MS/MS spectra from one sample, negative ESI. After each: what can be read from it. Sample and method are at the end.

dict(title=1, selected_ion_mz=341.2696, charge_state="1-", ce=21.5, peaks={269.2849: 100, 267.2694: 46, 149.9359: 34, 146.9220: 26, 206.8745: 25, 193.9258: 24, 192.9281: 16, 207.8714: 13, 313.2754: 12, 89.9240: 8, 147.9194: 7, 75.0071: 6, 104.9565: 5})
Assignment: Likely formula C20H38O4 ([M-H]-, ion C20H37O4-). Eluted at 5.8 min.
Annotated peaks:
- m/z 313.2754 C19H37O3-
- m/z 269.2849 C18H37O-
- m/z 267.2694 C18H35O-
Chance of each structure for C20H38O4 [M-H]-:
- 2-octadecoxy-2-oxoacetic acid, CCCCCCCCCCCCCCCCCCOC(=O)C(=O)O 0.49
- none of these 0.51

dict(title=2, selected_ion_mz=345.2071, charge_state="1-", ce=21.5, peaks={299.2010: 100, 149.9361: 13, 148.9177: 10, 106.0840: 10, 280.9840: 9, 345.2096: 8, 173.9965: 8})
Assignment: Ion formula C21H29O4-; adduct and structure open. Eluted at 3.3 min.
Annotated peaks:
- m/z 345.2096 C21H29O4- precursor
- m/z 299.2010 C20H27O2-

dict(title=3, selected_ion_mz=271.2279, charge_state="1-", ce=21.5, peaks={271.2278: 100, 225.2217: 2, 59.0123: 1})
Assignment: Ion formula C16H31O3-; adduct and structure open. Eluted at 4.2 min.
Annotated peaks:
- m/z 271.2278 C16H31O3- precursor
- m/z 225.2217 C15H29O-

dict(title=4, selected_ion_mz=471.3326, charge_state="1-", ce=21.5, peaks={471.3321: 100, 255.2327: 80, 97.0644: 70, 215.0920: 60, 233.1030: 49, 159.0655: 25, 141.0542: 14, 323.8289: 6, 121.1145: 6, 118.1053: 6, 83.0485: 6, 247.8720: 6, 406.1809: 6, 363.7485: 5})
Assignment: Ion formula C26H47O7-; adduct and structure open. Class: Glycerolipids. Eluted at 6.2 min.
Annotated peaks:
- m/z 471.3321 C26H47O7- precursor
- m/z 255.2327 C16H31O2-
- m/z 233.1030 C10H17O6-
- m/z 215.0920 C10H15O5-
- m/z 159.0655 C7H11O4-

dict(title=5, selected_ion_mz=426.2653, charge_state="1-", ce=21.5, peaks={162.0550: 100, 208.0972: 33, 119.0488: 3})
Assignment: Likely formula C26H37NO4 ([M-H]-, ion C26H36NO4-). Eluted at 2.3 min.
Annotated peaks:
- m/z 208.0972 C11H14NO3-
- m/z 162.0550 C9H8NO2-

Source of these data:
Source: Solanum lycopersicum
Acquired on: Thermo Q Exactive Plus Orbitrap
Extract: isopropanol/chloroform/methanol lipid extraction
Material: roots
Strain: Moneymaker
Treatment: hypoxia (48 h waterlogging)
Method: C30 reversed phase, negative mode
Sample: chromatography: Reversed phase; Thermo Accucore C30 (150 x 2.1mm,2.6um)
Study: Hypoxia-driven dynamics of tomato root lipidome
